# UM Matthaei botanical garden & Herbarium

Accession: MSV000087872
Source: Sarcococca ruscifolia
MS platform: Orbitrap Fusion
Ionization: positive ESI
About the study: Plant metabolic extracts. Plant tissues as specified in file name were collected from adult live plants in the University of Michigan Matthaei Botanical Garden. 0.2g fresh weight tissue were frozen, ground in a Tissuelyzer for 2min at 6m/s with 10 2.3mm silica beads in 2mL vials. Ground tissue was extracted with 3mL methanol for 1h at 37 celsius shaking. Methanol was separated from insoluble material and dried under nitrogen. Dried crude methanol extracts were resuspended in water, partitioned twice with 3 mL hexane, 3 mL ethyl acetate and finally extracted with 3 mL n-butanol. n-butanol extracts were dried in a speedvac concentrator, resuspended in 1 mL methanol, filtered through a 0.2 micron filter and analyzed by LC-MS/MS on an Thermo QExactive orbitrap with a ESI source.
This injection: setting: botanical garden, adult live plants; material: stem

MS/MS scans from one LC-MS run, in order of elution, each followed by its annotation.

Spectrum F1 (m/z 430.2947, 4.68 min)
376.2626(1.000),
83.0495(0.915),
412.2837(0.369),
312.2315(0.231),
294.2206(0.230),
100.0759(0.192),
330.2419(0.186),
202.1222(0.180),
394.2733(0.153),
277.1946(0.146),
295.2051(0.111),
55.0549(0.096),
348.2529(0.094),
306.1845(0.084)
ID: The ion is C26H40NO4+.
Peak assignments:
  55.0549 C4H7+
  83.0495 C5H7O+
  100.0759 C5H10NO+
  202.1222 C13H16NO+
  294.2206 C21H28N+
  295.2051 C21H27O+
  312.2315 C21H30NO+
  330.2419 C21H32NO2+
  348.2529 C21H34NO3+ loss of C5H6O
  376.2626 C26H34NO+ loss of 3 H2O
  394.2733 C26H36NO2+ loss of 2 H2O
  412.2837 C26H38NO3+ loss of H2O

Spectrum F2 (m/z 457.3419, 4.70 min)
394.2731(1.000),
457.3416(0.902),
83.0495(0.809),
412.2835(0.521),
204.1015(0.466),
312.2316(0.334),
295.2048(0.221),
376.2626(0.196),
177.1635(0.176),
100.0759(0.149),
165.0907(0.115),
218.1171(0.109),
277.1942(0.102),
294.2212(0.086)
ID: Likely formula C28H44N2O3 ([M+H]+, ion C28H45N2O3+). Likely class: Steroids and steroid derivatives.
Candidates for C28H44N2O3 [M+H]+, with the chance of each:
  CC(C)=CC(=O)NC1=CCC2(C)C(CC(O)C3C2CCC2(C)C3CCC2C(C)N(C)C)C1=O 17%
  not listed 83%
Peak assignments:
  83.0495 C5H7O+
  100.0759 C5H10NO+
  165.0907 C10H13O2+
  177.1635 C13H21+
  204.1015 C12H14NO2+
  218.1171 C13H16NO2+
  294.2212 C21H28N+
  295.2048 C21H27O+
  312.2316 C21H30NO+
  376.2626 C26H34NO+ loss of C2H11NO2
  394.2731 C26H36NO2+ loss of C2H9NO
  412.2835 C26H38NO3+ loss of C2H7N
  457.3416 C28H45N2O3+ precursor

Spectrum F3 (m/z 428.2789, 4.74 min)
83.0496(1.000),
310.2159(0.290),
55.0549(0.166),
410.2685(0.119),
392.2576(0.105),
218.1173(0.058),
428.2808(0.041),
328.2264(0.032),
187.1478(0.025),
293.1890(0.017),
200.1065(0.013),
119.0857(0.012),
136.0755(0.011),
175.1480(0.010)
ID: The ion is C26H38NO4+. Likely class: Prenol lipids.
Peak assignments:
  55.0549 C4H7+
  83.0496 C5H7O+
  218.1173 C13H16NO2+
  310.2159 C21H28NO+
  392.2576 C26H34NO2+ loss of 2 H2O
  410.2685 C26H36NO3+ loss of H2O
  428.2808 C26H38NO4+ precursor

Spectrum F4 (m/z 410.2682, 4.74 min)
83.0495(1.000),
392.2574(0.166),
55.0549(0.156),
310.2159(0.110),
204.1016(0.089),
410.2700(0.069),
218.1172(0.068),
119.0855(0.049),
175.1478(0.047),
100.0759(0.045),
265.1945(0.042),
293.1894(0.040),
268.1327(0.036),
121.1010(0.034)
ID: The ion is C26H36NO3+.
Peak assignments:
  55.0549 C4H7+
  83.0495 C5H7O+
  100.0759 C5H10NO+
  119.0855 C9H11+
  175.1478 C13H19+
  204.1016 C12H14NO2+
  218.1172 C13H16NO2+
  265.1945 C20H25+
  310.2159 C21H28NO+
  392.2574 C26H34NO2+ loss of H2O
  410.2700 C26H36NO3+ precursor

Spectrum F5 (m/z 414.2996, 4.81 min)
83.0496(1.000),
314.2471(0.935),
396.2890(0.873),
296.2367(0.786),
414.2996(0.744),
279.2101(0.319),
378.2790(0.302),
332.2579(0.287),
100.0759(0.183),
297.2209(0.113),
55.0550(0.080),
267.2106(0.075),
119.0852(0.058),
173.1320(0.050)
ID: The ion is C26H40NO3+. Likely class: Steroids and steroid derivatives. May be an in-source fragment.
Peak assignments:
  55.0550 C4H7+
  83.0496 C5H7O+
  100.0759 C5H10NO+
  119.0852 C9H11+
  173.1320 C13H17+
  267.2106 C20H27+
  279.2101 C21H27+
  296.2367 C21H30N+
  297.2209 C21H29O+
  314.2471 C21H32NO+
  332.2579 C21H34NO2+ loss of C5H6O
  378.2790 C26H36NO+ loss of 2 H2O
  396.2890 C26H38NO2+ loss of H2O
  414.2996 C26H40NO3+ precursor

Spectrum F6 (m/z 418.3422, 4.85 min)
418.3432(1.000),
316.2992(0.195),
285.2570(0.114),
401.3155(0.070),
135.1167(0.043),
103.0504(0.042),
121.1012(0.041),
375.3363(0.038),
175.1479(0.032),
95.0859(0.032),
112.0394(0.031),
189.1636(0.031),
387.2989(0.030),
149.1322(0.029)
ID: The ion is C25H44N3O2+. Likely class: Steroids and steroid derivatives.
Peak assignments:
  95.0859 C7H11+
  103.0504 C3H7N2O2+
  112.0394 C5H6NO2+
  121.1012 C9H13+
  135.1167 C10H15+
  149.1322 C11H17+
  175.1479 C13H19+
  189.1636 C14H21+
  285.2570 C21H33+
  316.2992 C22H38N+
  375.3363 C24H43N2O+ loss of HNCO
  401.3155 C25H41N2O2+ loss of NH3
  418.3432 C25H44N3O2+ precursor

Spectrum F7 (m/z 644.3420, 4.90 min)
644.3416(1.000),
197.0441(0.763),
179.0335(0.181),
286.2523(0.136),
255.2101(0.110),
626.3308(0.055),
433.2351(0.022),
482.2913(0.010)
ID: Best ion formula, uncertain: C35H50NO10+.
Peak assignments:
  179.0335 C9H7O4+
  197.0441 C9H9O5+
  255.2101 C19H27+
  286.2523 C20H32N+
  626.3308 C35H48NO9+ loss of H2O
  644.3416 C35H50NO10+ precursor

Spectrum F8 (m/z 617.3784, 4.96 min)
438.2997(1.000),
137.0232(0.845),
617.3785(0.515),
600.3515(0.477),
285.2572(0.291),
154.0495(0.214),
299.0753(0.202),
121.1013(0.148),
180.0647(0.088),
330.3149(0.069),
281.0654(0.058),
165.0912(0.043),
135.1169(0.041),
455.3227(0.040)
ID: Best ion formula, uncertain: C34H53N2O8+.
Peak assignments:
  121.1013 C9H13+
  135.1169 C10H15+
  137.0232 C7H5O3+
  154.0495 C7H8NO3+
  165.0912 C10H13O2+
  180.0647 C9H10NO3+
  281.0654 C13H13O7+
  285.2572 C21H33+
  299.0753 C13H15O8+
  330.3149 C23H40N+
  438.2997 C28H40NO3+
  600.3515 C34H50NO8+ loss of NH3
  617.3785 C34H53N2O8+ precursor
